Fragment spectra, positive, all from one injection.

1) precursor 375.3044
69.070; I=347 C5H9+ / 83.086; I=93 C6H11+ / 157.101; I=85 C12H13+ / 209.132; I=69 C16H17+ / 223.148; I=81 C17H19+ / 235.148; I=69 C18H19+ / 249.164; I=275 C19H21+ / 250.171; I=164 C19H22+• /
251.179; I=177 C19H23+ / 375.304; I=999 C28H39+ precursor
ID: Composition C28H39+; not identified further. Estimated probability 1.00. Retention 424 s.

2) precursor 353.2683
67.054; I=372 C5H7+ / 81.070; I=562 C6H9+ / 95.086; I=547 C7H11+ / 109.101; I=356 C8H13+ / 121.101; I=285 / 135.117; I=287 C10H15+ / 149.133; I=247 C11H17+ / 243.211; I=293 C18H27+ /
261.221; I=999 C18H29O+ (loss of C3H8O3) / 353.269; I=326 C21H37O4+ precursor
ID: Lipid MG 18:3 (C21H36O4, [M+H]+); chains and positions are not fixed. Estimated probability 0.93. Retention 426 s.

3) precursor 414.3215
57.070; I=196 C4H9+ / 71.086; I=415 C5H11+ / 85.101; I=252 C6H13+ / 89.060; I=489 / 121.065; I=564 C8H9O+ / 133.086; I=223 / 165.091; I=397 C10H13O2+ / 214.107; I=578 C10H16NO4+ /
215.111; I=184 / 271.154; I=999 C14H23O5+
ID: Composition C23H44NO5+; not identified further. Estimated probability 0.99. Retention 426 s.

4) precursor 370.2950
57.070; I=228 C4H9+ / 71.086; I=489 C5H11+ / 85.101; I=282 C6H13+ / 89.060; I=316 / 121.065; I=600 C8H9O+ / 129.055; I=123 C6H9O3+ / 133.086; I=175 / 147.065; I=170 C6H11O4+ /
165.091; I=497 C10H13O2+ / 227.128; I=999 C12H19O4+
ID: Likely formula C21H36O4 ([M+NH4]+, ion C21H40NO4+). Likely class: Phenol ethers. Estimated probability 0.95. Retention 427 s.
Structure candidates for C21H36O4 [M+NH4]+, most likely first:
CCCCCCC(C)(C)c1ccc(OCCOCCOCCO)cc1, p=0.30
other, p=0.70

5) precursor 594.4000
101.060; I=80 C5H9O2+ / 119.070; I=53 C5H11O3+ / 135.080; I=722 C9H11O+ / 173.096; I=342 C12H13O+ / 175.112; I=61 C12H15O+ / 191.107; I=84 C12H15O2+ / 235.133; I=53 C14H19O3+ / 253.143; I=128 C14H21O4+ /
309.206; I=999 C18H29O4+ / 310.209; I=105
ID: Likely formula C33H52O8 ([M+NH4]+, ion C33H56NO8+). Likely class: Benzene and substituted derivatives. Estimated probability 0.99. Retention 427 s.
Structure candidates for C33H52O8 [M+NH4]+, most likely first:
CCCCOCCOCC(O)COc1ccc(C(C)(C)c2ccc(OCC(O)COCCOCCCC)cc2)cc1 (in silico), p=0.21
other, p=0.79

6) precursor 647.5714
62.060; I=999 C2H8NO+ / 81.070; I=69 C6H9+ / 86.096; I=66 C5H12N+ / 95.085; I=57 C7H11+ / 109.101; I=48 C8H13+ / 135.081; I=167 C9H11O+ / 306.279; I=52 C20H36NO+ / 307.262; I=56 C20H35O2+ /
324.290; I=512 C20H38NO2+ / 325.293; I=59
ID: Composition C40H75N2O4+; not identified further. Estimated probability 0.94. Retention 429 s.

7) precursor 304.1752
67.054; I=59 C5H7+ / 69.034; I=33 / 109.101; I=111 C8H13+ / 113.060; I=999 C6H9O2+ / 181.005; I=227 / 182.008; I=41 / 183.002; I=90 / 207.021; I=42 /
239.143; I=33 / 247.052; I=56
ID: Composition C14H26NO6+; not identified further. Likely class: Carboxylic acids and derivatives. Estimated probability 0.95. Retention 431 s.

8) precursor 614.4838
57.070; I=118 C4H9+ / 59.049; I=999 C3H7O+ / 81.070; I=25 / 89.060; I=28 / 95.085; I=24 / 115.112; I=209 C7H15O+ / 117.091; I=117 C6H13O2+ / 173.154; I=271 C10H21O2+ /
231.195; I=30 / 273.076; I=26
ID: Likely formula C31H64O10 ([M+NH4]+, ion C31H68NO10+). Likely class: Organooxygen compounds. Estimated probability 0.94. Retention 435 s.
Structure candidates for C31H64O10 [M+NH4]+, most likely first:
CCCCOCC(C)OCC(C)OCC(C)OCC(C)OCC(C)OCC(C)OCC(C)OCC(C)OCC(C)O, p=0.46
CCCCOC(C)COC(C)COC(C)COC(C)COC(C)COC(C)COC(C)COC(C)COC(C)CO, p=0.09
other, p=0.45

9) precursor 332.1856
84.044; I=133 C4H6NO+ / 102.055; I=189 C4H8NO2+ / 147.117; I=128 C11H15+ / 152.034; I=374 C7H6NO3+ / 163.148; I=799 C12H19+ / 170.045; I=235 C7H8NO4+ / 188.055; I=707 / 304.191; I=468 C18H26NO3+ (loss of CO) /
314.175; I=172 C19H24NO3+ (loss of H2O) / 332.186; I=999 C19H26NO4+ precursor
ID: Composition C19H26NO4+; not identified further. Estimated probability 1.00. Retention 436 s.

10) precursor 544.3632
69.070; I=585 C5H9+ / 81.070; I=325 C6H9+ / 88.039; I=331 C3H6NO2+ / 95.086; I=279 C7H11+ / 107.086; I=383 C8H11+ / 134.045; I=999 C4H8NO4+ / 157.101; I=453 C12H13+ / 173.096; I=415 C12H13O+ /
175.112; I=535 C12H15O+ / 377.320; I=297 C28H41+
ID: Composition C32H50NO6+; not identified further. Estimated probability 0.91. Retention 437 s.

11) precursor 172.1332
67.054; I=442 C5H7+ / 72.044; I=100 / 83.086; I=77 C6H11+ (loss of C3H7NO2) / 89.071; I=177 / 95.086; I=66 C7H11+ (loss of C2H7NO2) / 109.101; I=999 C8H13+ (loss of CH5NO2) / 110.105; I=55 / 119.086; I=73 C9H11+ (loss of 2 H2O + NH3) /
137.096; I=62 C9H13O+ (loss of H2O + NH3) / 155.107; I=140 C9H15O2+ (loss of NH3)
ID: Composition C9H18NO2+; not identified further. Estimated probability 1.00. Retention 437 s.

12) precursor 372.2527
84.044; I=165 C4H6NO+ / 147.065; I=154 / 152.071; I=148 C8H10NO2+ / 156.066; I=138 C7H10NO3+ / 161.132; I=125 C12H17+ / 178.086; I=360 C10H12NO2+ / 196.097; I=939 C10H14NO3+ / 217.195; I=164 C16H25+ /
229.195; I=252 C17H25+ / 372.253; I=999 C23H34NO3+ precursor
ID: Likely formula C23H33NO3 ([M+H]+, ion C23H34NO3+). Estimated probability 0.88. Retention 437 s.

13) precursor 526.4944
57.070; I=18 / 72.081; I=20 / 127.112; I=49 C8H15O+ / 184.170; I=999 C11H22NO+ / 185.173; I=48 / 326.305; I=62 C20H40NO2+ / 400.390; I=15 / 508.484; I=21 /
509.468; I=28 / 526.494; I=800 C31H64N3O3+ precursor
ID: Likely formula C31H63N3O3 ([M+H]+, ion C31H64N3O3+). Estimated probability 0.70. Retention 437 s.
Structure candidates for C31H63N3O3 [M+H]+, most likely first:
CCCCCCCC(=O)NCCCNCCCCNC(=O)CCCCCCCCCCCCCCCO (in silico), p=0.06
CCCCCCCCCCCCCC(O)CC(=O)NCCCCNCCCNC(=O)CCCCCCC (in silico), p=0.04
other, p=0.90

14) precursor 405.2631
67.054; I=132 C5H7+ / 81.070; I=266 C6H9+ / 95.086; I=222 C7H11+ / 109.101; I=132 C8H13+ / 121.101; I=88 / 123.044; I=459 C7H7O2+ / 123.117; I=106 C9H15+ / 135.117; I=87 C10H15+ /
153.018; I=89 C7H5O4+ / 169.050; I=999 C8H9O4+
ID: Ion formula probably C24H37O5+. Another ion of the same compound would help confirm this. Estimated probability 0.69. Retention 438 s.

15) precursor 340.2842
60.045; I=111 C2H6NO+ / 69.070; I=85 C5H9+ / 83.086; I=87 C6H11+ / 84.081; I=198 C5H10N+ / 95.086; I=79 C7H11+ / 102.091; I=944 C5H12NO+ / 283.263; I=999 C18H35O2+ (loss of C2H3NO) / 284.267; I=113 /
298.274; I=90 C18H36NO2+ (loss of C2H2O) / 340.284; I=366 C20H38NO3+ precursor
ID: Composition C20H38NO3+; not identified further. Estimated probability 0.94. Retention 440 s.

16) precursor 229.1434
57.034; I=121 C3H5O+ / 67.054; I=553 C5H7+ / 81.070; I=85 C6H9+ / 83.086; I=75 C6H11+ / 95.086; I=88 C7H11+ / 109.101; I=999 C8H13+ / 119.086; I=77 C9H11+ / 155.107; I=115 C9H15O2+ (loss of C3H6O2) /
173.117; I=387 C9H17O3+ (loss of C3H4O) / 229.142; I=636 C12H21O4+ precursor
ID: Likely formula C12H20O4 ([M+H]+, ion C12H21O4+). Estimated probability 0.96. Retention 442 s.

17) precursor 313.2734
57.034; I=138 C3H5O+ / 57.070; I=383 C4H9+ / 71.086; I=351 C5H11+ / 81.070; I=155 C6H9+ / 83.085; I=138 C6H11+ / 85.101; I=224 C6H13+ / 95.086; I=216 C7H11+ / 109.101; I=136 C8H13+ /
273.076; I=190 / 313.274; I=999 C19H37O3+ precursor
ID: Composition C19H37O3+; not identified further. Likely class: Glycerolipids. Estimated probability 1.00. Retention 443 s.

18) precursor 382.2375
81.070; I=124 C6H9+ / 98.024; I=86 C4H4NO2+ / 109.101; I=152 C8H13+ / 239.179; I=148 C18H23+ / 296.164; I=102 C19H22NO2+ (loss of C5H10O) / 302.175; I=124 C18H24NO3+ (loss of C6H8) / 314.175; I=202 C19H24NO3+ (loss of C5H8) / 338.211; I=154 C22H28NO2+ (loss of C2H4O) /
340.190; I=98 C21H26NO3+ (loss of C3H6) / 382.237; I=999 C24H32NO3+ precursor
ID: Composition C24H32NO3+; not identified further. Estimated probability 1.00. Retention 443 s.

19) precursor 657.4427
86.096; I=330 C5H12N+ / 186.149; I=210 C10H20NO2+ / 196.133; I=999 C11H18NO2+ / 197.137; I=60 / 210.149; I=124 C12H20NO2+ / 214.144; I=628 C11H20NO3+ / 314.196; I=167 C16H28NO5+ / 427.280; I=60 C22H39N2O6+ /
527.333; I=81 C27H47N2O8+ / 640.416; I=236 C33H58N3O9+ (loss of NH3)
ID: Likely formula C33H57N3O9 ([M+NH4]+, ion C33H61N4O9+). Likely class: Peptidomimetics. Estimated probability 0.98. Retention 443 s.
Structure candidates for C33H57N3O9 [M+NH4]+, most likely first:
Enniatin B, CC(C)C1OC(=O)C(C(C)C)N(C)C(=O)C(C(C)C)OC(=O)C(C(C)C)N(C)C(=O)C(C(C)C)OC(=O)C(C(C)C)N(C)C1=O, p=0.13
CCC(C)C1C(=O)OC(C(C)C)C(=O)N(C)C(C(C)C)C(=O)OC(C(C)C)C(=O)N(C)C(CC)C(=O)OC(C(C)C)C(=O)N1C (in silico), p=0.04
CCC(C)C1C(=O)OC(C(C)C)C(=O)N(C)C(C(C)CC)C(=O)OC(C(C)C)C(=O)N(C)C(C)C(=O)OC(C(C)C)C(=O)N1C, p=0.04
other, p=0.79

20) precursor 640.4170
86.096; I=487 C5H12N+ / 100.112; I=69 / 186.149; I=247 C10H20NO2+ / 196.133; I=999 C11H18NO2+ / 197.137; I=62 / 210.149; I=121 / 214.144; I=622 C11H20NO3+ / 314.196; I=165 C16H28NO5+ /
427.280; I=53 C22H39N2O6+ / 527.333; I=82 C27H47N2O8+
ID: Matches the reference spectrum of Enniatin B. Formula C33H57N3O9, ion [M+H]+, structure CC(C)C1OC(=O)C(C(C)C)N(C)C(=O)C(C(C)C)OC(=O)C(C(C)C)N(C)C(=O)C(C(C)C)OC(=O)C(C(C)C)N(C)C1=O. Belongs to Organic acids and derivatives > Peptidomimetics. Co-elutes with scan 19, which gives this ion as a fragment: possibly formed in the source. Retention 443 s.

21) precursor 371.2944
81.070; I=485 C6H9+ / 95.086; I=606 C7H11+ / 107.086; I=406 C8H11+ / 109.101; I=450 C8H13+ / 121.101; I=427 / 135.117; I=366 C10H15+ / 149.133; I=435 C11H17+ / 163.148; I=351 C12H19+ /
297.258; I=465 C22H33+ (loss of C3H6O2) / 371.294; I=999 C25H39O2+ precursor
ID: Composition C25H39O2+; not identified further. Estimated probability 1.00. Retention 444 s.

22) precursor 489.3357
131.064; I=144 C5H11N2S+ / 132.048; I=188 C5H10NOS+ / 149.074; I=771 C5H13N2OS+ / 211.206; I=216 C14H27O+ / 261.127; I=143 / 282.243; I=788 C17H32NO2+ / 359.273; I=999 C19H39N2O2S+ / 392.066; I=201 /
448.129; I=189 / 471.325; I=528 C25H47N2O4S+ (loss of H2O)
ID: Likely formula C25H48N2O5S ([M+H]+, ion C25H49N2O5S+). Likely class: Fatty Acyls. Estimated probability 0.99. Retention 445 s.
Structure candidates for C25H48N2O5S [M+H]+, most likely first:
CCCCCCCCCCCCCC(=O)SCCNC(=O)CCNC(=O)C(O)C(C)(C)CO (in silico), p=0.12
other, p=0.88

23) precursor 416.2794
58.065; I=337 / 119.086; I=181 C9H11+ / 134.096; I=160 / 156.102; I=279 C8H14NO2+ / 168.102; I=232 C9H14NO2+ / 200.092; I=745 C9H14NO4+ / 214.107; I=250 C10H16NO4+ / 380.259; I=209 C25H34NO2+ (loss of 2 H2O) /
398.269; I=999 C25H36NO3+ (loss of H2O) / 399.272; I=170
ID: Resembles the [M+H]+ spectrum of a known compound (CCC(C)c1c(O)c(C(=O)C2C3C(C)CC(C)CC3C=CC2C2(C)OC2C)c(O)n1C, m/z 430.2952); the precursor differs by -CH2. Formula C25H37NO4, [M+H]+. The scaffold is a hypothesis. Retention 445 s.

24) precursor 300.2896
57.070; I=62 C4H9+ / 62.060; I=999 C2H8NO+ / 71.086; I=55 C5H11+ / 81.070; I=23 C6H9+ / 83.086; I=22 C6H11+ / 85.101; I=33 C6H13+ / 95.086; I=39 C7H11+ / 282.279; I=35 C18H36NO+ (loss of H2O) /
283.263; I=114 C18H35O2+ (loss of NH3) / 300.290; I=215 C18H38NO2+ precursor
ID: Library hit: Palmitoylethanolamide; C18H37NO2; [M+H]+; C(CCCCCCCCC)CCCCCC(=O)NCCO. Lipid shorthand: NAE 16:0. Branching and double-bond position are not determined by this spectrum. (Organic acids and derivatives / Carboximidic acids and derivatives). Retention 445 s.

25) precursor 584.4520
81.070; I=101 C6H9+ / 84.081; I=55 C5H10N+ / 102.091; I=254 C5H12NO+ / 123.117; I=270 C9H15+ / 145.050; I=104 C6H9O4+ / 283.263; I=416 C18H35O2+ / 284.267; I=44 / 340.321; I=999 C21H42NO2+ /
341.324; I=104 / 584.453; I=534 C33H62NO7+ precursor
ID: Likely formula C33H61NO7 ([M+H]+, ion C33H62NO7+). Likely class: Fatty Acyls. Estimated probability 0.93. Retention 446 s.
Structure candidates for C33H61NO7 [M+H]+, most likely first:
CCCCCCCCCCCCCCCC(=O)OCCN1C(C)(C)CC(OC(=O)CCC(=O)OCCO)CC1(C)C (in silico), p=0.19
other, p=0.81

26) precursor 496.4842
72.081; I=23 / 113.096; I=36 / 170.154; I=937 C10H20NO+ / 171.157; I=54 / 184.170; I=31 / 310.310; I=89 C20H40NO+ / 456.169; I=37 / 474.177; I=32 /
479.458; I=27 / 496.484; I=999 C30H62N3O2+ precursor
ID: Likely formula C30H61N3O2 ([M+H]+, ion C30H62N3O2+). Likely class: Fatty Acyls. Estimated probability 0.92. Retention 447 s.
Structure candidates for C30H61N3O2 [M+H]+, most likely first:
CCCCCCCCCCCCCCCC(=O)NCCCCNCCCNC(=O)CCCCCC (in silico), p=0.11
other, p=0.89

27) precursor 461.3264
57.070; I=208 C4H9+ / 69.070; I=999 C5H9+ / 83.086; I=330 C6H11+ / 125.133; I=228 C9H17+ / 143.070; I=479 C7H11O3+ / 145.065; I=203 C10H9O+ / 159.080; I=215 C11H11O+ / 365.284; I=509 C26H37O+ (loss of C2H8O4) /
425.305; I=648 C28H41O3+ (loss of 2 H2O) / 443.316; I=340 C28H43O4+ (loss of H2O)
ID: Composition C28H45O5+; not identified further. Estimated probability 0.99. Retention 448 s.

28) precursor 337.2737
55.055; I=146 C4H7+ / 57.034; I=130 C3H5O+ / 67.054; I=341 C5H7+ / 69.070; I=287 C5H9+ / 81.070; I=475 C6H9+ / 83.086; I=214 C6H11+ / 95.086; I=432 C7H11+ / 97.101; I=140 C7H13+ /
109.101; I=228 C8H13+ / 337.274; I=999 C21H37O3+ precursor
ID: Composition C21H37O3+; not identified further. Estimated probability 1.00. Retention 449 s.

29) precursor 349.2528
69.070; I=56 C5H9+ / 95.086; I=57 C7H11+ / 109.101; I=79 C8H13+ / 195.117; I=78 C15H15+ / 197.133; I=65 C15H17+ / 209.132; I=61 C16H17+ / 293.190; I=131 C21H25O+ (loss of C4H8) / 321.257; I=49 C24H33+ (loss of CO) /
331.243; I=65 C25H31+ (loss of H2O) / 349.252; I=999 C25H33O+ precursor
ID: Ion formula probably C25H33O+. Estimated probability 0.81. Retention 454 s.

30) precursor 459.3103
57.070; I=200 C4H9+ / 69.070; I=999 C5H9+ / 81.070; I=101 C6H9+ / 83.086; I=295 C6H11+ / 125.133; I=377 C9H17+ / 127.075; I=272 C7H11O2+ / 191.107; I=101 C12H15O2+ / 245.154; I=99 C16H21O2+ /
315.232; I=824 C21H31O2+ / 316.235; I=118
ID: Composition C28H43O5+; not identified further. Likely class: Prenol lipids. Estimated probability 0.98. Retention 454 s.

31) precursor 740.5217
67.054; I=389 C5H7+ / 69.070; I=123 C5H9+ / 81.070; I=498 C6H9+ / 93.070; I=136 C7H9+ / 95.086; I=408 C7H11+ / 109.101; I=197 C8H13+ / 123.117; I=127 C9H15+ / 306.279; I=144 C20H36NO+ /
599.503; I=999 C39H67O4+ / 600.506; I=289
ID: PE 36:4, C41H74NO8P, [M+H]+; phosphatidylethanolamine by its class-specific fragments. Retention 454 s.

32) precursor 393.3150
57.070; I=295 C4H9+ / 69.070; I=999 C5H9+ / 83.086; I=332 C6H11+ / 149.023; I=327 / 150.027; I=202 / 182.118; I=413 / 249.164; I=373 C19H21+ / 251.179; I=241 C19H23+ /
375.304; I=669 C28H39+ (loss of H2O) / 393.314; I=741 C28H41O+ precursor
ID: Composition C28H41O+; not identified further. Likely class: Steroids and steroid derivatives. Estimated probability 0.96. Retention 456 s.

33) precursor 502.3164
85.065; I=100 C5H9O+ / 91.054; I=66 C7H7+ / 111.080; I=90 / 127.075; I=62 / 133.101; I=999 C10H13+ / 134.105; I=57 / 149.096; I=293 C10H13O+ / 153.091; I=98 C9H13O2+ /
171.101; I=209 C9H15O3+ / 189.112; I=179 C9H17O4+
ID: [M+NH4]+ of C29H40O6; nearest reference CCCc1ccc(C2OC(C(O)CO)C3OC(c4ccc(CCC)cc4)OC(CCC)C3O2)cc1, or a close isomer. Class: Benzenoids > Benzene and substituted derivatives. Retention 456 s.

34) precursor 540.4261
81.070; I=124 C6H9+ / 86.096; I=143 C5H12N+ / 100.112; I=154 C6H14N+ / 102.091; I=248 C5H12NO+ / 123.117; I=370 C9H15+ / 214.144; I=115 C11H20NO3+ / 283.263; I=407 C18H35O2+ / 340.321; I=999 C21H42NO2+ /
341.324; I=118 / 540.426; I=578 C31H58NO6+ precursor
ID: Ion formula probably C31H58NO6+. Estimated probability 0.81. Retention 457 s.

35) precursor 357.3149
81.070; I=543 C6H9+ / 95.086; I=690 C7H11+ / 107.086; I=314 C8H11+ / 109.101; I=539 C8H13+ / 121.101; I=326 / 123.117; I=367 C9H15+ / 135.117; I=366 C10H15+ / 149.133; I=386 C11H17+ /
189.164; I=264 C14H21+ / 357.315; I=999 C25H41O+ precursor
ID: Composition C25H41O+; not identified further. Estimated probability 0.99. Retention 457 s.

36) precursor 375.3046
57.070; I=68 C4H9+ / 69.070; I=356 C5H9+ / 83.086; I=102 C6H11+ / 157.101; I=83 C12H13+ / 209.133; I=71 C16H17+ / 223.148; I=77 C17H19+ / 249.164; I=277 C19H21+ / 250.171; I=171 C19H22+• /
251.179; I=155 C19H23+ / 375.304; I=999 C28H39+ precursor
ID: Composition C28H39+; not identified further. Estimated probability 1.00. Retention 458 s.

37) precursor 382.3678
55.055; I=179 C4H7+ / 62.060; I=999 C2H8NO+ / 83.086; I=181 C6H11+ / 239.179; I=67 / 283.263; I=916 C18H35O2+ (loss of C6H13N) / 284.267; I=104 / 300.290; I=677 C18H38NO2+ (loss of C6H10) / 301.293; I=74 /
314.175; I=85 / 382.368; I=838 C24H48NO2+ precursor
ID: N-acylethanolamine; NAE 22:1; C24H47NO2; [M+H]+. Double-bond position and branching are not determined. Retention 459 s.

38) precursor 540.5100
102.091; I=57 C5H12NO+ / 113.096; I=43 C7H13O+ / 123.117; I=76 C9H15+ / 170.154; I=991 C10H20NO+ / 171.157; I=47 / 184.170; I=43 C11H22NO+ / 283.263; I=85 C18H35O2+ / 340.321; I=211 C21H42NO2+ /
354.336; I=57 C22H44NO2+ / 540.509; I=999 C32H66N3O3+ precursor
ID: Ion formula probably C32H66N3O3+. Estimated probability 0.61. Retention 460 s.

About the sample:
Species: Alternaria
Instrument: Q Exactive
Study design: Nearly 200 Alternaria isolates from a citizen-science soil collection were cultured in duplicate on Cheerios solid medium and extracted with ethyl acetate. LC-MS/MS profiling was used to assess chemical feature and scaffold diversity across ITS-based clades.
Time: 3 weeks
Material: fungal culture extract
Extract: ethyl acetate
Method: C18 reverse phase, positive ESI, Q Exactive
Data set: Chemical and Genetic Fungal Diversity
Keywords: LCMS, ALTERNARIA
Accession: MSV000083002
